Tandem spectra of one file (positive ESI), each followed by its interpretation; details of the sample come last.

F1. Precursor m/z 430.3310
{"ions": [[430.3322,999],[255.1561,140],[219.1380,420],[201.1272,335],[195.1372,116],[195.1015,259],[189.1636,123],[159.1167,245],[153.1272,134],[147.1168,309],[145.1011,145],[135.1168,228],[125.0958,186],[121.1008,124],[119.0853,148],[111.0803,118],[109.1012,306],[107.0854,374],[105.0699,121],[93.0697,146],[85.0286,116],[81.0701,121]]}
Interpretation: Tentative composition C27H44NO3+. (p = 0.63). RT 3.5 min.
Fragment ions: 430.3322 precursor; 219.1380 C14H19O2+; 201.1272 C14H17O+; 195.1372 C12H19O2+; 195.1015 C11H15O3+; 189.1636 C14H21+; 159.1167 C12H15+; 153.1272 C10H17O+; 147.1168 C11H15+; 145.1011 C11H13+; 135.1168 C10H15+; 125.0958 C8H13O+; 121.1008 C9H13+; 119.0853 C9H11+; 111.0803 C7H11O+; 109.1012 C8H13+; 107.0854 C8H11+; 105.0699 C8H9+; 93.0697 C7H9+; 85.0286 C4H5O2+; 81.0701 C6H9+

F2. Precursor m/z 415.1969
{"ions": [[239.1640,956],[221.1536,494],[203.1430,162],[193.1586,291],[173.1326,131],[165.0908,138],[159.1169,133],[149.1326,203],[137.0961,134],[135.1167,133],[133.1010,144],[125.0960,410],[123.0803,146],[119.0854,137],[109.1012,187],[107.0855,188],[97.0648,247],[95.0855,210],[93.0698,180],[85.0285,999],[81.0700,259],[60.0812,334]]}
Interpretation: Composition C20H31O9+; not identified further. (p = 1.00). RT 3.6 min.
Fragment ions: 239.1640 C14H23O3+; 221.1536 C14H21O2+; 203.1430 C14H19O+; 193.1586 C13H21O+; 173.1326 C13H17+; 165.0908 C10H13O2+; 159.1169 C12H15+; 149.1326 C11H17+; 137.0961 C9H13O+; 135.1167 C10H15+; 133.1010 C10H13+; 125.0960 C8H13O+; 123.0803 C8H11O+; 119.0854 C9H11+; 109.1012 C8H13+; 107.0855 C8H11+; 97.0648 C6H9O+; 95.0855 C7H11+; 93.0698 C7H9+; 85.0285 C4H5O2+; 81.0700 C6H9+

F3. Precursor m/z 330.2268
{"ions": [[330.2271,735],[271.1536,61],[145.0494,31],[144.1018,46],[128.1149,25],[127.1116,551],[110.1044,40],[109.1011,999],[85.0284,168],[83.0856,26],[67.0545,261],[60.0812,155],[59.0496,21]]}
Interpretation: Likely formula C17H31NO5 ([M+H]+, ion C17H32NO5+). (p = 0.90). RT 3.6 min.
Fragment ions: 330.2271 precursor; 271.1536 C14H23O5+ (loss of C3H9N); 144.1018 C7H14NO2+; 127.1116 C8H15O+; 109.1011 C8H13+; 85.0284 C4H5O2+; 67.0545 C5H7+; 60.0812 C3H10N+

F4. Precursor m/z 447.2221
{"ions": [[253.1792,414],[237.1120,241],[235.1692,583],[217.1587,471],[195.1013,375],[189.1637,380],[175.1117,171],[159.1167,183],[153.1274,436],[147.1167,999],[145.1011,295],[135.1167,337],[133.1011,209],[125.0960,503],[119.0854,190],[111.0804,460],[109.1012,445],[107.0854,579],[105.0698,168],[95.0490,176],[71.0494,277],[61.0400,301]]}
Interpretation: Composition C21H35O10+; not identified further. (p = 0.98). RT 3.6 min.
Fragment ions: 253.1792 C15H25O3+; 237.1120 C13H17O4+; 235.1692 C15H23O2+; 217.1587 C15H21O+; 195.1013 C11H15O3+; 189.1637 C14H21+; 175.1117 C12H15O+; 159.1167 C12H15+; 153.1274 C10H17O+; 147.1167 C11H15+; 145.1011 C11H13+; 135.1167 C10H15+; 133.1011 C10H13+; 125.0960 C8H13O+; 119.0854 C9H11+; 111.0804 C7H11O+; 109.1012 C8H13+; 107.0854 C8H11+; 105.0698 C8H9+; 95.0490 C6H7O+; 71.0494 C4H7O+

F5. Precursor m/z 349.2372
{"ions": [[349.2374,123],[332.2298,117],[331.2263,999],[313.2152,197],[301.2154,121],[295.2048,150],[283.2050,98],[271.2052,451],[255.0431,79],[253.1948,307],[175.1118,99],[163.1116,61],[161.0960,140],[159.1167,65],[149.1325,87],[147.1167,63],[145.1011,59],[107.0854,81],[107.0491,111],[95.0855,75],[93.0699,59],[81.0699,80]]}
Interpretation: Composition C21H33O4+; not identified further. Class: Steroids and steroid derivatives. Possibly formed in the source. (p = 1.00). RT 3.6 min.
Fragment ions: 349.2374 precursor; 331.2263 C21H31O3+ (loss of H2O); 313.2152 C21H29O2+ (loss of 2 H2O); 301.2154 C20H29O2+ (loss of CH4O2); 295.2048 C21H27O+ (loss of 3 H2O); 283.2050 C20H27O+ (loss of CH6O3); 271.2052 C19H27O+ (loss of C2H6O3); 253.1948 C19H25+ (loss of C2H8O4); 175.1118 C12H15O+; 163.1116 C11H15O+; 161.0960 C11H13O+; 159.1167 C12H15+; 149.1325 C11H17+; 147.1167 C11H15+; 145.1011 C11H13+; 107.0854 C8H11+; 107.0491 C7H7O+; 95.0855 C7H11+; 93.0699 C7H9+; 81.0699 C6H9+

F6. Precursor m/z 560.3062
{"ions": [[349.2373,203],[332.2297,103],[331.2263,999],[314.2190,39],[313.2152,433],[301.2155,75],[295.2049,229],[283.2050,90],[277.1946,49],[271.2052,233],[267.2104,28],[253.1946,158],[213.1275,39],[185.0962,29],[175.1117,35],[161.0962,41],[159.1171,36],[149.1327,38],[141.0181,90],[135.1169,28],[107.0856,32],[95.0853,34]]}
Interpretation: Likely formula C27H42O11 ([M+NH4]+, ion C27H46NO11+). Class: Steroids and steroid derivatives. (p = 0.92). RT 3.6 min.
Ranked candidates for C27H42O11 [M+NH4]+: CC12CCC(OC3OC(C(=O)O)C(O)C(O)C3O)CC1CCC1C2C(O)CC2(C)C1CCC2(O)C(=O)CO 0.12; Cortolone-3-glucuronide, CC12CC(OC3OC(C(=O)O)C(O)C(O)C3O)CCC1CCC1C2C(=O)CC2(C)C1CCC2(O)C(O)CO 0.09; none of these 0.79
Fragment ions: 349.2373 C21H33O4+; 331.2263 C21H31O3+; 301.2155 C20H29O2+; 295.2049 C21H27O+; 283.2050 C20H27O+; 277.1946 C21H25+; 271.2052 C19H27O+; 253.1946 C19H25+; 161.0962 C11H13O+; 141.0181 C6H5O4+

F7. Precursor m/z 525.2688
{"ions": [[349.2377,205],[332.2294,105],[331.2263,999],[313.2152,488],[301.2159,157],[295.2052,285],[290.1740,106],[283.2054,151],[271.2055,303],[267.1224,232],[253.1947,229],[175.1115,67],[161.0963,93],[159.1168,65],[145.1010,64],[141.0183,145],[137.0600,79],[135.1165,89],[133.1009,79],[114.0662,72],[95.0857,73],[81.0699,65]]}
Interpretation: Likely formula C27H40O10 ([M+H]+, ion C27H41O10+). (p = 0.92). RT 3.6 min.
Ranked candidates: CC12CC(=O)C3C(CCC4CC(OC5OC(C(=O)O)C(O)C(O)C5O)CCC43C)C1CCC2C(=O)CO as [M+H]+ 0.17; Cortolone-3-glucuronide, CC12CC(OC3OC(C(=O)O)C(O)C(O)C3O)CCC1CCC1C2C(=O)CC2(C)C1CCC2(O)C(O)CO as [M+H-H2O]+ 0.11; CC12CC(=O)C3C(CCC4CC(O)CCC43C)C1CCC2C(=O)COC1OC(C(=O)O)C(O)C(O)C1O as [M+H]+ 0.10; none of these 0.62
Fragment ions: 349.2377 C21H33O4+; 331.2263 C21H31O3+; 313.2152 C21H29O2+; 301.2159 C20H29O2+; 295.2052 C21H27O+; 283.2054 C20H27O+; 271.2055 C19H27O+; 267.1224 C14H19O5+; 253.1947 C19H25+; 175.1115 C12H15O+; 161.0963 C11H13O+; 159.1168 C12H15+; 145.1010 C11H13+; 141.0183 C6H5O4+; 137.0600 C8H9O2+; 135.1165 C10H15+; 133.1009 C10H13+; 95.0857 C7H11+; 81.0699 C6H9+

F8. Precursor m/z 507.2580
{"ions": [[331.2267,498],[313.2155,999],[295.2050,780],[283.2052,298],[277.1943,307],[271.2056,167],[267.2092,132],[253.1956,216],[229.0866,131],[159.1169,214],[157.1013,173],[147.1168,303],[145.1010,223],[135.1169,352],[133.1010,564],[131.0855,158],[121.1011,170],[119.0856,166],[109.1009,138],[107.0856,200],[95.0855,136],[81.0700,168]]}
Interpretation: Composition C27H39O9+; not identified further. Class: Steroids and steroid derivatives. (p = 0.92). RT 3.6 min.
Ranked candidates: Cortolone-3-glucuronide, CC12CC(OC3OC(C(=O)O)C(O)C(O)C3O)CCC1CCC1C2C(=O)CC2(C)C1CCC2(O)C(O)CO as [M+H-2H2O]+ 0.18; CC12CCC(OC3OC(C(=O)O)C(O)C(O)C3O)CC1CCC1C2C(O)CC2(C)C1CCC2(O)C(=O)CO as [M+H-2H2O]+ 0.11; CC12CC(=O)C3C(CCC4CC(OC5OC(C(=O)O)C(O)C(O)C5O)CCC43C)C1CCC2C(=O)CO as [M+H-H2O]+ 0.06; CC12CC(=O)C3C(CCC4CC(O)CCC43C)C1CCC2C(=O)COC1OC(C(=O)O)C(O)C(O)C1O as [M+H-H2O]+ 0.04; none of these 0.61
Fragment ions: 331.2267 C21H31O3+; 313.2155 C21H29O2+; 295.2050 C21H27O+; 283.2052 C20H27O+; 277.1943 C21H25+; 271.2056 C19H27O+; 267.2092 C20H27+; 253.1956 C19H25+; 229.0866 C14H13O3+; 159.1169 C12H15+; 157.1013 C12H13+; 147.1168 C11H15+; 145.1010 C11H13+; 135.1169 C10H15+; 133.1010 C10H13+; 131.0855 C10H11+; 121.1011 C9H13+; 119.0856 C9H11+; 109.1009 C8H13+; 107.0856 C8H11+; 95.0855 C7H11+; 81.0700 C6H9+

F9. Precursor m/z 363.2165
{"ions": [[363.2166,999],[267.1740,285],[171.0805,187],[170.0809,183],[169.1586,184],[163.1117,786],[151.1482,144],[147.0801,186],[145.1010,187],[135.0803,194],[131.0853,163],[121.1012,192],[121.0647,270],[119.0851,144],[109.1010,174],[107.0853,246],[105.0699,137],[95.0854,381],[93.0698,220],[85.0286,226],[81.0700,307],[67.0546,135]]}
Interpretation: Formula only (level 4): C21H30O5, [M+H]+. RT 3.6 min.
Fragment ions: 363.2166 precursor; 267.1740 C19H23O+ (loss of C2H8O4); 171.0805 C12H11O+; 169.1586 C11H21O+; 163.1117 C11H15O+; 151.1482 C11H19+; 147.0801 C10H11O+; 145.1010 C11H13+; 135.0803 C9H11O+; 131.0853 C10H11+; 121.1012 C9H13+; 121.0647 C8H9O+; 119.0851 C9H11+; 109.1010 C8H13+; 107.0853 C8H11+; 105.0699 C8H9+; 95.0854 C7H11+; 93.0698 C7H9+; 85.0286 C4H5O2+; 81.0700 C6H9+; 67.0546 C5H7+

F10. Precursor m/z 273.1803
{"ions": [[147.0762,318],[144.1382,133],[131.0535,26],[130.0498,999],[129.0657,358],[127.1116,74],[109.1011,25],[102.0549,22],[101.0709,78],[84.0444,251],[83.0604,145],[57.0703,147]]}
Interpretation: C13H24N2O4, [M+H]+, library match (level 2). SMILES CCCCCCCC(=O)NC(CCC(N)=O)C(=O)O. RT 3.6 min.
Fragment ions: 147.0762 C5H11N2O3+ (piece *NC(CCC(N)=O)C(=O)O); 144.1382 C8H18NO+ (piece *NC(=O)CCCCCCC); 130.0498 C5H8NO3+ (piece *C(CCC(N)=O)C(=O)O); 129.0657 C5H9N2O2+; 127.1116 C8H15O+ (piece *C(=O)CCCCCCC); 109.1011 C8H13+; 102.0549 C4H8NO2+; 101.0709 C4H9N2O+; 84.0444 C4H6NO+; 83.0604 C4H7N2+; 57.0703 C4H9+ (piece *CCCC)

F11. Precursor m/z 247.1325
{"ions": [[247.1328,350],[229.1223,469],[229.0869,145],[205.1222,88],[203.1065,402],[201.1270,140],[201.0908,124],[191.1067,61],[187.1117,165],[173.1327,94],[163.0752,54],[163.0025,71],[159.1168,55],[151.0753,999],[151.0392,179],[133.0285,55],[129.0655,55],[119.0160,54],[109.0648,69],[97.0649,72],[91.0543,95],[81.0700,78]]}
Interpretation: Composition C15H19O3+; not identified further. (p = 1.00). RT 3.6 min.
Fragment ions: 247.1328 precursor; 229.1223 C15H17O2+ (loss of H2O); 205.1222 C13H17O2+ (loss of C2H2O); 203.1065 C13H15O2+ (loss of C2H4O); 201.1270 C14H17O+ (loss of CH2O2); 201.0908 C13H13O2+ (loss of C2H6O); 191.1067 C12H15O2+ (loss of C3H4O); 187.1117 C13H15O+ (loss of C2H4O2); 173.1327 C13H17+ (loss of C2H2O3); 163.0752 C10H11O2+ (loss of C5H8O); 159.1168 C12H15+ (loss of C3H4O3); 151.0753 C9H11O2+ (loss of C6H8O); 151.0392 C8H7O3+ (loss of C7H12); 133.0285 C8H5O2+; 109.0648 C7H9O+; 97.0649 C6H9O+; 91.0543 C7H7+; 81.0700 C6H9+

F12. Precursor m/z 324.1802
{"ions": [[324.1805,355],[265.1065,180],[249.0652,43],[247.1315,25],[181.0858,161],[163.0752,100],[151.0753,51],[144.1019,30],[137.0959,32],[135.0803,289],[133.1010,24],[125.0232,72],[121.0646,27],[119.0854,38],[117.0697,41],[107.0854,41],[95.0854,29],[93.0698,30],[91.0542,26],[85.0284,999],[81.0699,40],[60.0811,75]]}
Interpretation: Composition C17H26NO5+; not identified further. Class: Fatty Acyls. (p = 0.94). RT 3.7 min.
Fragment ions: 324.1805 precursor; 265.1065 C14H17O5+ (loss of C3H9N); 181.0858 C10H13O3+; 163.0752 C10H11O2+; 151.0753 C9H11O2+; 135.0803 C9H11O+; 125.0232 C6H5O3+; 117.0697 C9H9+; 107.0854 C8H11+; 85.0284 C4H5O2+; 60.0811 C3H10N+

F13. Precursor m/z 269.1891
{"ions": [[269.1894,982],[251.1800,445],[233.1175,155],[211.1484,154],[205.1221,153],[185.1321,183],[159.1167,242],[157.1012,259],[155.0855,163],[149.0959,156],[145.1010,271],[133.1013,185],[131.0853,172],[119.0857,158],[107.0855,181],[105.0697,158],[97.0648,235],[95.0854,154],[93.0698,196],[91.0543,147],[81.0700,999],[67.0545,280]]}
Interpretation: Composition C19H25O+; not identified further. Possibly formed in the source. (p = 0.93). RT 3.7 min.
Fragment ions: 269.1894 precursor; 251.1800 C19H23+ (loss of H2O); 211.1484 C16H19+ (loss of C3H6O); 185.1321 C14H17+ (loss of C5H8O); 159.1167 C12H15+; 157.1012 C12H13+; 155.0855 C12H11+; 149.0959 C10H13O+; 145.1010 C11H13+; 133.1013 C10H13+; 131.0853 C10H11+; 119.0857 C9H11+; 107.0855 C8H11+; 105.0697 C8H9+; 97.0648 C6H9O+; 95.0854 C7H11+; 93.0698 C7H9+; 91.0543 C7H7+; 81.0700 C6H9+; 67.0545 C5H7+

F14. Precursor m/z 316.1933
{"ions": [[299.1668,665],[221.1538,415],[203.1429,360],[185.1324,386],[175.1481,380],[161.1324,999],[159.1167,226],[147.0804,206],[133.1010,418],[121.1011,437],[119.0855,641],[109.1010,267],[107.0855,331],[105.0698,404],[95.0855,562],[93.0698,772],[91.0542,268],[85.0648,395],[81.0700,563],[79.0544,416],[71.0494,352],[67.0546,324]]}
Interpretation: Tentative composition C16H30NO3S+. (p = 0.78). RT 3.7 min.
Fragment ions: 299.1668 C16H27O3S+ (loss of NH3); 221.1538 C14H21O2+ (loss of C2H9NOS); 203.1429 C14H19O+; 185.1324 C14H17+; 175.1481 C13H19+; 161.1324 C12H17+; 159.1167 C12H15+; 147.0804 C10H11O+; 133.1010 C10H13+; 121.1011 C9H13+; 119.0855 C9H11+; 109.1010 C8H13+; 107.0855 C8H11+; 105.0698 C8H9+; 95.0855 C7H11+; 93.0698 C7H9+; 91.0542 C7H7+; 85.0648 C5H9O+; 81.0700 C6H9+; 79.0544 C6H7+; 71.0494 C4H7O+; 67.0546 C5H7+

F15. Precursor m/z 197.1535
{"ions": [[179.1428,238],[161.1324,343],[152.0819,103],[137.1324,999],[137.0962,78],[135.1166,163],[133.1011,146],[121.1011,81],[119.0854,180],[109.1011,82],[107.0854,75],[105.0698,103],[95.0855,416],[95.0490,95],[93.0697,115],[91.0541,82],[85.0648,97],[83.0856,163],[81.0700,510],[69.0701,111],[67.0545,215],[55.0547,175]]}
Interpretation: Composition C12H21O2+; not identified further. (p = 1.00). RT 3.7 min.
Fragment ions: 179.1428 C12H19O+ (loss of H2O); 161.1324 C12H17+ (loss of 2 H2O); 137.1324 C10H17+ (loss of C2H4O2); 137.0962 C9H13O+ (loss of C3H8O); 135.1166 C10H15+ (loss of C2H6O2); 133.1011 C10H13+ (loss of C2H8O2); 121.1011 C9H13+ (loss of C3H8O2); 119.0854 C9H11+ (loss of C3H10O2); 109.1011 C8H13+ (loss of C4H8O2); 107.0854 C8H11+ (loss of C4H10O2); 105.0698 C8H9+ (loss of C4H12O2); 95.0855 C7H11+; 95.0490 C6H7O+; 93.0697 C7H9+; 91.0541 C7H7+; 85.0648 C5H9O+; 83.0856 C6H11+; 81.0700 C6H9+; 69.0701 C5H9+; 67.0545 C5H7+; 55.0547 C4H7+

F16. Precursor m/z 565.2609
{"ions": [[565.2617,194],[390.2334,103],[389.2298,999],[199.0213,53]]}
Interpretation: Likely formula C27H42O11 ([M+Na]+, ion C27H42NaO11+). Class: Steroids and steroid derivatives. (p = 0.99). RT 3.7 min.
Ranked candidates for C27H42O11 [M+Na]+: Cortolone-3-glucuronide, CC12CC(OC3OC(C(=O)O)C(O)C(O)C3O)CCC1CCC1C2C(=O)CC2(C)C1CCC2(O)C(O)CO 0.21; CC12CCC(O)CC1CCC1C2C(O)CC2(C)C1CCC2(O)C(=O)COC1OC(C(=O)O)C(O)C(O)C1O 0.11; CC12CCC(OC3OC(C(=O)O)C(O)C(O)C3O)CC1CCC1C2C(O)CC2(C)C1CCC2(O)C(=O)CO 0.08; CC12CC(=O)C(OC3OC(C(=O)O)C(O)C(O)C3O)CC1CCC1C2C(O)CC2(C)C1CCC2(O)CCO 0.05; none of these 0.55
Fragment ions: 565.2617 precursor; 389.2298 C21H34NaO5+; 199.0213 C6H8NaO6+

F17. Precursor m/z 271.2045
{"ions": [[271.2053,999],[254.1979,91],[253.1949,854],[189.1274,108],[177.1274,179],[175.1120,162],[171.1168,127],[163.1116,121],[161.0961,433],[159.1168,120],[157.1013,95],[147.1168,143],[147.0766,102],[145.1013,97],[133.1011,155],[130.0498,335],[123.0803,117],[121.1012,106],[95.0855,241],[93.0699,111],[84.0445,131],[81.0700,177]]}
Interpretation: Composition C19H27O+; not identified further. Class: Steroids and steroid derivatives. (p = 0.98). RT 3.7 min.
Ranked candidates: CC12CCC3C(=CC=C4CCCCC43C)C1CCC2=O as [M+H]+ 0.30; CC12CCC3C(C(O)C=C4CCCCC43C)C1CCC2=O as [M+H-H2O]+ 0.11; Dehydroepiandrosterone, CC12CCC3C(CC=C4CC(O)CCC43C)C1CCC2=O as [M+H-H2O]+ 0.08; CC12CCC3C(CC(O)C4=CCCCC43C)C1CCC2=O as [M+H-H2O]+ 0.03; none of these 0.48
Fragment ions: 271.2053 precursor; 253.1949 C19H25+ (loss of H2O); 189.1274 C13H17O+ (loss of C6H10); 177.1274 C12H17O+ (loss of C7H10); 175.1120 C12H15O+ (loss of C7H12); 171.1168 C13H15+; 163.1116 C11H15O+; 161.0961 C11H13O+; 159.1168 C12H15+; 157.1013 C12H13+; 147.1168 C11H15+; 145.1013 C11H13+; 133.1011 C10H13+; 123.0803 C8H11O+; 121.1012 C9H13+; 95.0855 C7H11+; 93.0699 C7H9+; 81.0700 C6H9+

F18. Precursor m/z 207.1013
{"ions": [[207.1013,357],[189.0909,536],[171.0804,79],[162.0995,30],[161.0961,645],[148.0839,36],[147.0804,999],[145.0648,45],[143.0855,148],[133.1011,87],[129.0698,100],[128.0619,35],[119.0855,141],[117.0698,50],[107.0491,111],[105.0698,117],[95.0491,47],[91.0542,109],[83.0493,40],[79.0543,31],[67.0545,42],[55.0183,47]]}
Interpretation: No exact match. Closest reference: 7,8-dihydroxy-3,5,7-trimethyl-8H-isochromen-6-one, CC1=CC2=C(C)C(=O)C(C)(O)C(O)C2=CO1 ([M+H]+ 223.0965), shifted by -15.9949 (-O). Ion C12H15O3+, neutral C12H14O3. Likely change: one oxygen fewer (a deoxy form). The scaffold is a hypothesis. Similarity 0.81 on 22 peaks. RT 3.7 min.
Fragment ions: 207.1013 precursor; 189.0909 C12H13O2+ (loss of H2O); 161.0961 C11H13O+ (loss of CH2O2); 147.0804 C10H11O+ (loss of C2H4O2); 145.0648 C10H9O+ (loss of C2H6O2); 143.0855 C11H11+ (loss of CH2O2 + H2O); 133.1011 C10H13+ (loss of C2H2O3); 129.0698 C10H9+ (loss of C2H6O3); 119.0855 C9H11+ (loss of C3H4O3); 117.0698 C9H9+ (loss of C3H6O3); 107.0491 C7H7O+; 105.0698 C8H9+; 95.0491 C6H7O+; 91.0542 C7H7+; 79.0543 C6H7+; 55.0183 C3H3O+

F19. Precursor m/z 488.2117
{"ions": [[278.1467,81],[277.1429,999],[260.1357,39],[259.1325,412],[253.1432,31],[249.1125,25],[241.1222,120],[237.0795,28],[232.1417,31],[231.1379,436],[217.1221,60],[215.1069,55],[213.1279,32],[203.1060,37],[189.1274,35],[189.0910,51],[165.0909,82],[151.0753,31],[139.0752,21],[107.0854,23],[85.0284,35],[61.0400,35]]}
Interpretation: Likely formula C22H30O11 ([M+NH4]+, ion C22H34NO11+). (p = 0.99). RT 3.7 min.
Fragment ions: 277.1429 C16H21O4+; 259.1325 C16H19O3+; 241.1222 C16H17O2+; 231.1379 C15H19O2+; 217.1221 C14H17O2+; 215.1069 C14H15O2+; 189.0910 C12H13O2+; 165.0909 C10H13O2+

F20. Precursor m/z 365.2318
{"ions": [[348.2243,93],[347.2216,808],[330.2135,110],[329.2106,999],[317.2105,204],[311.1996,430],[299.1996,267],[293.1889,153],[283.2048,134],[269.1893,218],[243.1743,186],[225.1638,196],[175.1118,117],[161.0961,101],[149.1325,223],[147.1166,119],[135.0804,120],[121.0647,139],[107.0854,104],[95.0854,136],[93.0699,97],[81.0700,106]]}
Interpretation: Composition C21H33O5+; not identified further. Class: Steroids and steroid derivatives. (p = 1.00). RT 3.7 min.
Fragment ions: 347.2216 C21H31O4+ (loss of H2O); 329.2106 C21H29O3+ (loss of 2 H2O); 317.2105 C20H29O3+ (loss of CH4O2); 311.1996 C21H27O2+ (loss of 3 H2O); 299.1996 C20H27O2+ (loss of CH6O3); 293.1889 C21H25O+ (loss of H8O4); 283.2048 C20H27O+ (loss of CH6O4); 269.1893 C19H25O+ (loss of C2H8O4); 243.1743 C17H23O+; 175.1118 C12H15O+; 161.0961 C11H13O+; 149.1325 C11H17+; 147.1166 C11H15+; 135.0804 C9H11O+; 121.0647 C8H9O+; 107.0854 C8H11+; 95.0854 C7H11+; 93.0699 C7H9+; 81.0700 C6H9+

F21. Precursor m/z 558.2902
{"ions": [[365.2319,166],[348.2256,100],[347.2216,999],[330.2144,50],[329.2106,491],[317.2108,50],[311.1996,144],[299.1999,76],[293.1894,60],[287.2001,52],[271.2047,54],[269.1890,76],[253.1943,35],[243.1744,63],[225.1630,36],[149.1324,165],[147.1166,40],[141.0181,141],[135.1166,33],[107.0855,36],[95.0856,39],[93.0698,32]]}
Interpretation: Likely formula C27H40O11 ([M+NH4]+, ion C27H44NO11+). Class: Steroids and steroid derivatives. (p = 0.95). RT 3.7 min.
Ranked candidates for C27H40O11 [M+NH4]+: CC12CCC(OC3OC(C(=O)O)C(O)C(O)C3O)CC1CCC1C2C(=O)CC2(C)C1CCC2(O)C(=O)CO 0.30; CC12CCC(O)CC1CCC1C2C(=O)CC2(C)C1CCC2(O)C(=O)COC1OC(C(=O)O)C(O)C(O)C1O 0.19; none of these 0.51
Fragment ions: 365.2319 C21H33O5+; 347.2216 C21H31O4+; 329.2106 C21H29O3+; 317.2108 C20H29O3+; 299.1999 C20H27O2+; 293.1894 C21H25O+; 287.2001 C19H27O2+; 271.2047 C19H27O+; 269.1890 C19H25O+; 243.1744 C17H23O+; 149.1324 C11H17+; 141.0181 C6H5O4+

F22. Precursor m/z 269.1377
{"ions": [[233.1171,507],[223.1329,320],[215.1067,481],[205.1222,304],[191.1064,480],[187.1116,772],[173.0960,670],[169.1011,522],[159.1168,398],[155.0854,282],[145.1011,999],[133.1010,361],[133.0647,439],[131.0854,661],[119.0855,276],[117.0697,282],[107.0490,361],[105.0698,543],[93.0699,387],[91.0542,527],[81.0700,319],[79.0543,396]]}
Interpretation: Composition C14H21O5+; not identified further. (p = 1.00). RT 3.7 min.
Fragment ions: 233.1171 C14H17O3+ (loss of 2 H2O); 223.1329 C13H19O3+ (loss of CH2O2); 215.1067 C14H15O2+ (loss of 3 H2O); 205.1222 C13H17O2+ (loss of CH2O2 + H2O); 191.1064 C12H15O2+ (loss of C2H6O3); 187.1116 C13H15O+ (loss of CH6O4); 173.0960 C12H13O+ (loss of C2H8O4); 169.1011 C13H13+; 159.1168 C12H15+; 155.0854 C12H11+; 145.1011 C11H13+; 133.1010 C10H13+; 133.0647 C9H9O+; 131.0854 C10H11+; 119.0855 C9H11+; 117.0697 C9H9+; 107.0490 C7H7O+; 105.0698 C8H9+; 93.0699 C7H9+; 91.0542 C7H7+; 81.0700 C6H9+; 79.0543 C6H7+

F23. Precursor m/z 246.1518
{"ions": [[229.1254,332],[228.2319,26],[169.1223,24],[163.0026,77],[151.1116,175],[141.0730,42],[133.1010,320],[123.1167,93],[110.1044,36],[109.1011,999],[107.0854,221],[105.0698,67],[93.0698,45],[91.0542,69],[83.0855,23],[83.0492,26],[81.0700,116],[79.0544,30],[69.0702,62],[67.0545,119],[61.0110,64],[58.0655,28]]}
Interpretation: Composition C12H24NO2S+; not identified further. (p = 0.97). RT 3.7 min.
Fragment ions: 229.1254 C12H21O2S+ (loss of NH3); 151.1116 C10H15O+ (loss of C2H9NOS); 141.0730 C8H13S+; 133.1010 C10H13+; 123.1167 C9H15+; 109.1011 C8H13+; 107.0854 C8H11+; 105.0698 C8H9+; 93.0698 C7H9+; 91.0542 C7H7+; 81.0700 C6H9+; 69.0702 C5H9+; 67.0545 C5H7+; 61.0110 C2H5S+

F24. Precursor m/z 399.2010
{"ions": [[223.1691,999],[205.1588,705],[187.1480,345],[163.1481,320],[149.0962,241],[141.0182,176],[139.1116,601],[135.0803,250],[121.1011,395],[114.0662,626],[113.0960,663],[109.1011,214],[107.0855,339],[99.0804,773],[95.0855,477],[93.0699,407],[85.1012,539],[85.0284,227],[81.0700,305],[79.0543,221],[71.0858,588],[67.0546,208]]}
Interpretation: Composition C20H31O8+; not identified further. (p = 0.93). RT 3.8 min.
Fragment ions: 223.1691 C14H23O2+; 205.1588 C14H21O+; 187.1480 C14H19+; 163.1481 C12H19+; 149.0962 C10H13O+; 141.0182 C6H5O4+; 139.1116 C9H15O+; 135.0803 C9H11O+; 121.1011 C9H13+; 113.0960 C7H13O+; 109.1011 C8H13+; 107.0855 C8H11+; 99.0804 C6H11O+; 95.0855 C7H11+; 93.0699 C7H9+; 85.1012 C6H13+; 85.0284 C4H5O2+; 81.0700 C6H9+; 79.0543 C6H7+; 71.0858 C5H11+; 67.0546 C5H7+

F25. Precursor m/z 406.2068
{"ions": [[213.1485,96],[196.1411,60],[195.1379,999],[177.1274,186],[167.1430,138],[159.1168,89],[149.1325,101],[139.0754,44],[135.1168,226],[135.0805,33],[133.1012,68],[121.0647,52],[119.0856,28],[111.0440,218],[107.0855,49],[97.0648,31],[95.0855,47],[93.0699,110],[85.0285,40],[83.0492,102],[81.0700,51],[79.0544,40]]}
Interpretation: Likely formula C18H28O9 ([M+NH4]+, ion C18H32NO9+). (p = 0.98). RT 3.8 min.
Fragment ions: 213.1485 C12H21O3+; 195.1379 C12H19O2+; 177.1274 C12H17O+; 167.1430 C11H19O+; 159.1168 C12H15+; 149.1325 C11H17+; 139.0754 C8H11O2+; 135.1168 C10H15+; 133.1012 C10H13+; 121.0647 C8H9O+; 111.0440 C6H7O2+; 107.0855 C8H11+; 95.0855 C7H11+; 93.0699 C7H9+; 83.0492 C5H7O+; 81.0700 C6H9+; 79.0544 C6H7+

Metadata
Organism: Homo sapiens
MS platform: Q Exactive
Preparation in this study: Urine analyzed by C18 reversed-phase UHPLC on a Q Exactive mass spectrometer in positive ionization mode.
Clinical group: healthy
Material: urine
Method: C18 RP-UHPLC positive mode, Q Exactive
Study: SEED Grants - - Urine
MassIVE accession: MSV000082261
